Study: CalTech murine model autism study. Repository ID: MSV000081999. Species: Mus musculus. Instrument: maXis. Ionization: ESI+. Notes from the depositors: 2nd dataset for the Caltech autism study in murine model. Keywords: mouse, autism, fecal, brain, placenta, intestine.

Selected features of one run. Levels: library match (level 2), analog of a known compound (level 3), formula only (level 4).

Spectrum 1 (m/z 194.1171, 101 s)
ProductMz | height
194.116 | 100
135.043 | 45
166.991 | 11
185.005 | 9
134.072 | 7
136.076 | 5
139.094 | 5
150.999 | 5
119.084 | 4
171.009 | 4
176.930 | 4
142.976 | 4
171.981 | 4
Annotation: Ion C11H16NO2+, likely [M+H]+ of C11H15NO2; structure open. (p = 0.96).
Possible structures for C11H15NO2 [M+H]+ (probability): 1,3-Benzodioxolylbutanamine, CCC(N)Cc1ccc2c(c1)OCO2 11% | CC(N)CCc1ccc2cc1OCO2 4% | something else 85%
Peaks: 194.116 = precursor | 136.076 = C8H10NO+ (loss of C3H6O) | 135.043 = C8H7O2+ (loss of C3H9N)

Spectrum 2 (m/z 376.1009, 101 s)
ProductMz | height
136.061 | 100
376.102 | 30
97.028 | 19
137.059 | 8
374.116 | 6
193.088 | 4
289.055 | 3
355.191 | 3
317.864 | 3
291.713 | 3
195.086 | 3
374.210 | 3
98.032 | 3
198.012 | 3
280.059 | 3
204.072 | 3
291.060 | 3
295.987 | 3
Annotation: Ion C12H19N5O7P+, likely [M+H]+ of C12H18N5O7P; structure open. Class: Purine nucleotides. (p = 0.91).
Possible structures for C12H18N5O7P [M+H]+ (probability): CCOP(=O)(O)OCC1OC(n2cnc3c(N)ncnc32)C(O)C1O 26% | something else 74%
Peaks: 376.102 = precursor | 97.028 = C5H5O2+

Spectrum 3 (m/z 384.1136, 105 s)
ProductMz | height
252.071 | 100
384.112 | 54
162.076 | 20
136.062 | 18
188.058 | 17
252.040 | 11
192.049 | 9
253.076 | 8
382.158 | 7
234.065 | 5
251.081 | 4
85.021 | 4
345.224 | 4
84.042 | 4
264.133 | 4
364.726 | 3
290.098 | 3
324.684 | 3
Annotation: Level 3: C14H17N5O8 | [M+H]+ | S-N6-succinyladenosine or isomer | O=C(O)CC(Nc1ncnc2c1ncn2C1OC(CO)C(O)C1O)C(=O)O.
Peaks: 384.112 = precursor | 192.049 = C6H10NO6+ (loss of C8H8N4O2) | 136.062 = C5H6N5+

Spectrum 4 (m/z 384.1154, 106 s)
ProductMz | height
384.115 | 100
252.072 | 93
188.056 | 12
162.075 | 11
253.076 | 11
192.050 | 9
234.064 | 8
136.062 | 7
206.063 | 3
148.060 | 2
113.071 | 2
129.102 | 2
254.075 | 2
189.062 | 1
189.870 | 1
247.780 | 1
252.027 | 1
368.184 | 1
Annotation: Putatively S-N6-succinyladenosine (C14H17N5O8, [M+H]+): O=C(O)CC(Nc1ncnc2c1ncn2C1OC(CO)C(O)C1O)C(=O)O.
Peaks: 384.115 = precursor | 252.072 = C9H10N5O4+ (piece *n1cnc2c(NC(CC(=O)O)C(=O)O)ncnc21) | 162.075 = C6H12NO4+ | 136.062 = C5H6N5+ protonated adenine

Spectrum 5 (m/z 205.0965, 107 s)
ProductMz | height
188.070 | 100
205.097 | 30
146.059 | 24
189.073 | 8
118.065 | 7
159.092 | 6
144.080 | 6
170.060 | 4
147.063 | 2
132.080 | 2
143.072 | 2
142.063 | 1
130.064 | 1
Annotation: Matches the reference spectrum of Tryptophan. Formula C11H12N2O2, ion [M+H]+, structure NC(Cc1c[nH]c2ccccc12)C(=O)O. Alternative with the same formula: O=C(O)CNCc1c[nH]c2ccccc12.
Peaks: 205.097 = precursor | 188.070 = C11H10NO2+ (loss of NH3) | 170.060 = C11H8NO+ (loss of H2O + NH3) | 159.092 = C10H11N2+ (loss of CH2O2) | 146.059 = C9H8NO+ (loss of C2H5NO) | 144.080 = C10H10N+ (loss of CH3NO2) | 132.080 = C9H10N+ (loss of C2H3NO2) | 118.065 = C8H8N+ (loss of C3H5NO2)

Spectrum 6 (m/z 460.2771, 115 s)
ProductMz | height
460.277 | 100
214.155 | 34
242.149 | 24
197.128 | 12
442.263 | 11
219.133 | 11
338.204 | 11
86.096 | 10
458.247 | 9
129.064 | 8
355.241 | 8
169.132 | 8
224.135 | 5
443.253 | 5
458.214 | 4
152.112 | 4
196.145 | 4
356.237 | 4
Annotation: Ion C20H38N5O7+, likely [M+H]+ of C20H37N5O7; structure open. (p = 0.95).
Peaks: 460.277 = precursor | 442.263 = C20H36N5O6+ (loss of H2O) | 356.237 = C14H34N3O7+ (loss of C6H4N2) | 355.241 = C15H35N2O7+ (loss of C5H3N3) | 242.149 = C11H20N3O3+ | 224.135 = C6H18N5O4+ | 219.133 = C9H19N2O4+ | 214.155 = C10H20N3O2+ | 197.128 = C10H17N2O2+ | 196.145 = C10H18N3O+ | 169.132 = C9H17N2O+ | 86.096 = C5H12N+

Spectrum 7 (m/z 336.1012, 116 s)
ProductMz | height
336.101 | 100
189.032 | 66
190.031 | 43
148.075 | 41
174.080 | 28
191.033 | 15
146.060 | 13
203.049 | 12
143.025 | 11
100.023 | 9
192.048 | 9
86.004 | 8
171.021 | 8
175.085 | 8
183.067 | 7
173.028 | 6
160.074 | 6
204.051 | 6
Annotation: Ion C15H18N3O4S+, likely [M+H]+ of C15H17N3O4S; structure open. (p = 0.90).
Possible structures for C15H17N3O4S [M+H]+ (probability): O=C(O)CNC(=O)C1CSC(Cc2c[nH]c3ccc(O)cc23)N1 (in silico) 23% | something else 77%
Peaks: 336.101 = precursor | 203.049 = C7H11N2O3S+ (loss of C8H7NO) | 192.048 = C10H10NOS+ (loss of C5H8N2O3) | 190.031 = C10H8NOS+ (loss of C5H10N2O3) | 171.021 = C6H7N2O2S+ (loss of C9H11NO2) | 160.074 = C10H10NO+ (loss of C5H8N2O3S) | 148.075 = C9H10NO+ (loss of C6H8N2O3S) | 146.060 = C9H8NO+ (loss of C6H10N2O3S) | 86.004 = C3H4NS+

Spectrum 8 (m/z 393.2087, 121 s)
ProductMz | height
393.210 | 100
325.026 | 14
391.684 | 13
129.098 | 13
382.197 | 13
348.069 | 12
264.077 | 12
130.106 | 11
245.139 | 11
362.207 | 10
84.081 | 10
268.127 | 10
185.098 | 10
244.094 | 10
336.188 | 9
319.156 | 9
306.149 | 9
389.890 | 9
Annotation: No annotation.

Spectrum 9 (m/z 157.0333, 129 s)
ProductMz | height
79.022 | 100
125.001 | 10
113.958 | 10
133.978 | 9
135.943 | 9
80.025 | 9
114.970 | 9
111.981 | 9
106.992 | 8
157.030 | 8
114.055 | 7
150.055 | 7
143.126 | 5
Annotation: Ion formula C4H13O2S2+; adduct and structure open. (p = 0.98).
Peaks: 79.022 = C2H7OS+ (loss of C2H6OS)

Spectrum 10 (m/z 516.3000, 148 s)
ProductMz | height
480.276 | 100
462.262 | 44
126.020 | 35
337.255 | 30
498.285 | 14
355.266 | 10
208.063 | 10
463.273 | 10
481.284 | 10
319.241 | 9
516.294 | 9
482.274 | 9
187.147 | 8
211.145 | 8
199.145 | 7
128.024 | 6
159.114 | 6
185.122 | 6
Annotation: [M+H]+ of C26H45NO7S: taurohyocholic acid, CC(CCC(=O)NCCS(=O)(=O)O)C1CCC2C3C(O)C(O)C4CC(O)CCC4(C)C3CCC12C, or an isomer much like it. (p = 0.92).
Possible structures for C26H45NO7S [M+H]+ (probability): taurohyocholic acid, CC(CCC(=O)NCCS(=O)(=O)O)C1CCC2C3C(O)C(O)C4CC(O)CCC4(C)C3CCC12C 27% | CC(CCC(=O)NCCS(=O)(=O)O)C1CCC2C3CC(O)C4CC(O)CCC4(C)C3CC(O)C12C 7% | CC(CCC(=O)NCCS(=O)(=O)O)C1CCC2C3(O)CCC4CC(O)CCC4(C)C3CC(O)C12C 5% | something else 61%
Peaks: 516.294 = precursor | 498.285 = C26H44NO6S+ (loss of H2O) | 480.276 = C26H42NO5S+ (loss of 2 H2O) | 355.266 = C21H39O2S+ (loss of C5H7NO5) | 337.255 = C21H37OS+ (loss of C5H9NO6) | 319.241 = C24H31+ (loss of C2H15NO7S) | 208.063 = C7H14NO4S+ | 187.147 = C14H19+ | 126.020 = C2H8NO3S+

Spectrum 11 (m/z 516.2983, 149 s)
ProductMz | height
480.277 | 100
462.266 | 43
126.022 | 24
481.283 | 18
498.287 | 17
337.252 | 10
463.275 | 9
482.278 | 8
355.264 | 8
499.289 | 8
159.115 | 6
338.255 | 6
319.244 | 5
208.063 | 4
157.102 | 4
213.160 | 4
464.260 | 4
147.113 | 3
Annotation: C26H45NO7S, [M+H]+: taurohyocholic acid or an isomer (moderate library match). CC(CCC(=O)NCCS(=O)(=O)O)C1CCC2C3C(O)C(O)C4CC(O)CCC4(C)C3CCC12C.
Peaks: 498.287 = C26H44NO6S+ (loss of H2O) | 480.277 = C26H42NO5S+ (loss of 2 H2O) | 462.266 = C26H40NO4S+ (loss of 3 H2O) | 338.255 = C16H36NO6+ (loss of C10H10OS) | 337.252 = C24H33O+ (loss of C2H13NO6S) | 126.022 = C2H8NO3S+

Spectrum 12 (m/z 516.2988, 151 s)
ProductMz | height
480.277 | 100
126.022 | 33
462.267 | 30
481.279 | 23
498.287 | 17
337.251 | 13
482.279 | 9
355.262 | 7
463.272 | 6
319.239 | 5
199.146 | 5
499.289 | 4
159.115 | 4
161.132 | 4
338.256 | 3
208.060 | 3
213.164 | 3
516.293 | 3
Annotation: C26H45NO7S, [M+H]+: taurohyocholic acid or an isomer (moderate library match). CC(CCC(=O)NCCS(=O)(=O)O)C1CCC2C3C(O)C(O)C4CC(O)CCC4(C)C3CCC12C.
Peaks: 516.293 = precursor | 498.287 = C26H44NO6S+ (loss of H2O) | 480.277 = C26H42NO5S+ (loss of 2 H2O) | 462.267 = C26H40NO4S+ (loss of 3 H2O) | 355.262 = C24H35O2+ (loss of C2H11NO5S) | 337.251 = C24H33O+ (loss of C2H13NO6S) | 319.239 = C24H31+ (loss of C2H15NO7S) | 126.022 = C2H8NO3S+

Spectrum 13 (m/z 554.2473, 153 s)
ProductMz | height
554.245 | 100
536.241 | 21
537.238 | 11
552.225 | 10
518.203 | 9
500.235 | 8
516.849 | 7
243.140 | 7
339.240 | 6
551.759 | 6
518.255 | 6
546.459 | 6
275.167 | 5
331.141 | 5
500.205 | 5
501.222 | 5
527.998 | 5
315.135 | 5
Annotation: No confident match or formula.

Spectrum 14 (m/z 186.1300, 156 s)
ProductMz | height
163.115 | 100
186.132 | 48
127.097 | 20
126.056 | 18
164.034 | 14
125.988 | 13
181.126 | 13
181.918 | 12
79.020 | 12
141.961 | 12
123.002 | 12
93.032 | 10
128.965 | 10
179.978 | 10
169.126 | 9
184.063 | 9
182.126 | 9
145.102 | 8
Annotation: Not annotated.

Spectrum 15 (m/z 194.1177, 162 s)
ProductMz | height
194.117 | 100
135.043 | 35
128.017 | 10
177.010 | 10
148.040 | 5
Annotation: Ion formula C11H16NO2+; adduct and structure open. (p = 0.93).
Peaks: 194.117 = precursor | 135.043 = C8H7O2+ (loss of C3H9N)

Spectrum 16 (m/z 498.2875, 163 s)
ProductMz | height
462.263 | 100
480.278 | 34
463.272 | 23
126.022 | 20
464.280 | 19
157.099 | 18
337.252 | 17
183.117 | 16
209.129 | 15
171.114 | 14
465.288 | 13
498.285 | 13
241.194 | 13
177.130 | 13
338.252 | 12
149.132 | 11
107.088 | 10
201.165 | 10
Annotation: Ion formula C26H44NO6S+; adduct and structure open. May be an in-source fragment. (p = 0.98).
Peaks: 498.285 = precursor | 480.278 = C26H42NO5S+ (loss of H2O) | 462.263 = C26H40NO4S+ (loss of 2 H2O) | 241.194 = C18H25+ | 201.165 = C15H21+ | 183.117 = C14H15+ | 177.130 = C9H21OS+ | 157.099 = C12H13+ | 149.132 = C11H17+ | 126.022 = C2H8NO3S+

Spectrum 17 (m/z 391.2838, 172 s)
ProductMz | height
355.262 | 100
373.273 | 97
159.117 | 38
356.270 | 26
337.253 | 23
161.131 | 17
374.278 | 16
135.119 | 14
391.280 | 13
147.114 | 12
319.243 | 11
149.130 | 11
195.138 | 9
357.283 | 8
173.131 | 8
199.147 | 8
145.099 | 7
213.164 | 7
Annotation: Ion formula C24H39O4+; adduct and structure open. Class: Steroids and steroid derivatives. (p = 1.00).
Peaks: 391.280 = precursor | 373.273 = C24H37O3+ (loss of H2O) | 355.262 = C24H35O2+ (loss of 2 H2O) | 337.253 = C24H33O+ (loss of 3 H2O) | 319.243 = C24H31+ (loss of H8O4) | 213.164 = C16H21+ (loss of C8H18O4) | 199.147 = C15H19+ (loss of C9H20O4) | 195.138 = C12H19O2+ (loss of C12H20O2) | 173.131 = C13H17+ | 161.131 = C12H17+ | 159.117 = C12H15+

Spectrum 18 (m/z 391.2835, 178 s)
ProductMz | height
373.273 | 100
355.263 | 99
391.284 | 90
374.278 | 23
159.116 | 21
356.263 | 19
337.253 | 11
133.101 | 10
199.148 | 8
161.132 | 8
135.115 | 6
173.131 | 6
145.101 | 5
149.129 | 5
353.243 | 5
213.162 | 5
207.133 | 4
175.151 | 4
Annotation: Ion formula C24H39O4+; adduct and structure open. (p = 1.00).
Peaks: 391.284 = precursor | 373.273 = C24H37O3+ (loss of H2O) | 355.263 = C24H35O2+ (loss of 2 H2O) | 337.253 = C24H33O+ (loss of 3 H2O) | 213.162 = C16H21+ (loss of C8H18O4) | 199.148 = C15H19+ (loss of C9H20O4) | 173.131 = C13H17+ | 161.132 = C12H17+ | 159.116 = C12H15+ | 145.101 = C11H13+ | 135.115 = C10H15+ | 133.101 = C10H13+

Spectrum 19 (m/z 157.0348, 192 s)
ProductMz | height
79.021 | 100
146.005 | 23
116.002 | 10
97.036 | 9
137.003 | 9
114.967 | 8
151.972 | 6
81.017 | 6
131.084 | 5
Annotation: Ion formula C4H13O2S2+; adduct and structure open. (p = 0.97).
Peaks: 79.021 = C2H7OS+ (loss of C2H6OS)

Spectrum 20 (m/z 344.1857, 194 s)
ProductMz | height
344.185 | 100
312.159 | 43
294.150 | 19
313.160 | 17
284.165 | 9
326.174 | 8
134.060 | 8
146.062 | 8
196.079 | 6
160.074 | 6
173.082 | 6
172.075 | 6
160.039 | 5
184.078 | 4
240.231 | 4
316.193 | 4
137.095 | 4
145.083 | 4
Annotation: Ion formula C20H26NO4+; adduct and structure open. (p = 0.95).
Peaks: 344.185 = precursor | 326.174 = C20H24NO3+ (loss of H2O) | 312.159 = C19H22NO3+ (loss of CH4O) | 294.150 = C19H20NO2+ (loss of CH6O2) | 284.165 = C18H22NO2+ (loss of C2H4O2) | 172.075 = C11H10NO+ (loss of C9H16O3) | 160.074 = C10H10NO+ (loss of C10H16O3) | 160.039 = C9H6NO2+ (loss of C11H20O2) | 137.095 = C9H13O+ | 134.060 = C8H8NO+

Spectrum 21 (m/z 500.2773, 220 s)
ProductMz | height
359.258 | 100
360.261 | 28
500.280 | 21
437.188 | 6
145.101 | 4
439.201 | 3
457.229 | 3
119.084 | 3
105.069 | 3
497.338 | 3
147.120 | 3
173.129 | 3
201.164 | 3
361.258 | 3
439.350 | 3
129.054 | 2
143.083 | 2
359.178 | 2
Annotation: [M+H]+ of LPE 20:5, C25H42NO7P (rule-based lipid annotation). Double-bond position and branching are not determined.
Peaks: 500.280 = precursor | 359.258 = C23H35O3+ (loss of C2H8NO4P)

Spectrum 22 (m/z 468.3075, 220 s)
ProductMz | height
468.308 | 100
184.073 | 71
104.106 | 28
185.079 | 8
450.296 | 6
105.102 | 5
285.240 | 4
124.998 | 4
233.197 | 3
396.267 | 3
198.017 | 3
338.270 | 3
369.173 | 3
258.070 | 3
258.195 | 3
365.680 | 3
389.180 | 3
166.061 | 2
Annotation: LPC 14:0, C22H46NO7P, [M+H]+; lysophosphatidylcholine by its class-specific fragments.
Peaks: 468.308 = precursor | 450.296 = C22H45NO6P+ (loss of H2O) | 396.267 = C22H39NO3P+ (loss of H8O4) | 285.240 = C17H33O3+ (loss of C5H14NO4P) | 184.073 = C5H15NO4P+ | 104.106 = C5H14NO+

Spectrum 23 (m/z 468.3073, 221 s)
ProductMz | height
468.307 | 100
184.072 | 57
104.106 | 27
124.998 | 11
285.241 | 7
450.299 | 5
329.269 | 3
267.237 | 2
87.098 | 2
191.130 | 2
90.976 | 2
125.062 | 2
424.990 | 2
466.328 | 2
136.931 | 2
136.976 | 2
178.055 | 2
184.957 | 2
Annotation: Fragments are those of a lysophosphatidylcholine. Mass fits LPC 14:0, C22H46NO7P, as [M+H]+. The spectrum gives chain length, not branching or attachment site.
Peaks: 468.307 = precursor | 450.299 = C22H45NO6P+ (loss of H2O) | 329.269 = C19H37O4+ (loss of C3H10NO3P) | 285.241 = C17H33O3+ (loss of C5H14NO4P) | 184.072 = C5H15NO4P+ | 124.998 = C2H6O4P+ | 104.106 = C5H14NO+

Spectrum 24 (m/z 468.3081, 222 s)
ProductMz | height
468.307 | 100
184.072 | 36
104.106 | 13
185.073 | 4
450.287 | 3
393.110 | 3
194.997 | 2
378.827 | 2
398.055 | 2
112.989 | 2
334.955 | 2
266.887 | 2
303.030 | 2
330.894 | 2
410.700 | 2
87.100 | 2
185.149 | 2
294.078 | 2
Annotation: lysophosphatidylcholine; LPC 14:0; C22H46NO7P; [M+H]+.
Peaks: 468.307 = precursor | 184.072 = C5H15NO4P+ | 104.106 = C5H14NO+

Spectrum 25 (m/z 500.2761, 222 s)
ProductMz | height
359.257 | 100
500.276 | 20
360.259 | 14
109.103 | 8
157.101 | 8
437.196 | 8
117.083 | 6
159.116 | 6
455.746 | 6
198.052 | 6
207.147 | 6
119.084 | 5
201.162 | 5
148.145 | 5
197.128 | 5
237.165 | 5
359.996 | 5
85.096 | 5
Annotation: lysophosphatidylethanolamine; LPE 20:5; C25H42NO7P; [M+H]+. The chain is known only by its carbons and double bonds.
Peaks: 500.276 = precursor | 359.257 = C23H35O3+ (loss of C2H8NO4P) | 201.162 = C15H21+ | 198.052 = C5H13NO5P+ | 197.128 = C8H22O3P+ | 159.116 = C12H15+ | 157.101 = C12H13+

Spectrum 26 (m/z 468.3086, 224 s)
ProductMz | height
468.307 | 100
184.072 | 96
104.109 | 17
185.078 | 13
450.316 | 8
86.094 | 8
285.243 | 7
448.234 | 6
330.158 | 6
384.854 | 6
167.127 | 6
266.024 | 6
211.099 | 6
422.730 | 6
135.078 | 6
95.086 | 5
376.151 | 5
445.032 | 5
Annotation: Ion formula C22H47NO7P+; adduct and structure open. Class: Glycerophospholipids. (p = 0.99).
Peaks: 468.307 = precursor | 285.243 = C17H33O3+ (loss of C5H14NO4P) | 184.072 = C5H15NO4P+ | 95.086 = C7H11+

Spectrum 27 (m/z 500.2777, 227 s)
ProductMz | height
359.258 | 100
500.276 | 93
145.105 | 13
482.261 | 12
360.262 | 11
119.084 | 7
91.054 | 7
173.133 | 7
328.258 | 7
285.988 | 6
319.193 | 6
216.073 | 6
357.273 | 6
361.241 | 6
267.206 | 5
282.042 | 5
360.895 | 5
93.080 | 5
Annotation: [M+H]+ of LPE 20:5, C25H42NO7P (rule-based lipid annotation).
Peaks: 500.276 = precursor | 482.261 = C25H41NO6P+ (loss of H2O) | 359.258 = C23H35O3+ (loss of C2H8NO4P) | 267.206 = C13H32O3P+ | 173.133 = C13H17+ | 91.054 = C7H7+

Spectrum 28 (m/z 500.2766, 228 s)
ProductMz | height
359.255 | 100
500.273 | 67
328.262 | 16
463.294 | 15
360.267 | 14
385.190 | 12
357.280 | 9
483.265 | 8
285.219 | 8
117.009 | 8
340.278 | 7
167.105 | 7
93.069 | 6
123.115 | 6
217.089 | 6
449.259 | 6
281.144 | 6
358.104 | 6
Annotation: [M+H]+ of LPE 20:5, C25H42NO7P (rule-based lipid annotation). The chain is known only by its carbons and double bonds.
Peaks: 500.273 = precursor | 385.190 = C23H30O3P+ (loss of C2H13NO4) | 360.267 = C19H39NO3P+ (loss of C6H4O4) | 359.255 = C23H35O3+ (loss of C2H8NO4P) | 358.104 = C15H21NO7P+ (loss of C10H22) | 357.280 = C24H37O2+ (loss of CH6NO5P) | 328.262 = C22H34NO+ (loss of C3H9O6P) | 285.219 = C20H29O+ | 167.105 = C10H15O2+ | 93.069 = C7H9+

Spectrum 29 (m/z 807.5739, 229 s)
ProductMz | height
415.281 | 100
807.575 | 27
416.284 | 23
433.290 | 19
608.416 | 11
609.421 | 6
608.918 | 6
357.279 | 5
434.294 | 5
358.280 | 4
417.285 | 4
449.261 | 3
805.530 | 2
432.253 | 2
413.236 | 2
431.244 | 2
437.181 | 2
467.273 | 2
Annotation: Ion formula C48H80NaO8+; adduct and structure open. Class: Steroids and steroid derivatives. (p = 1.00).
Peaks: 807.575 = precursor | 357.279 = C24H37O2+
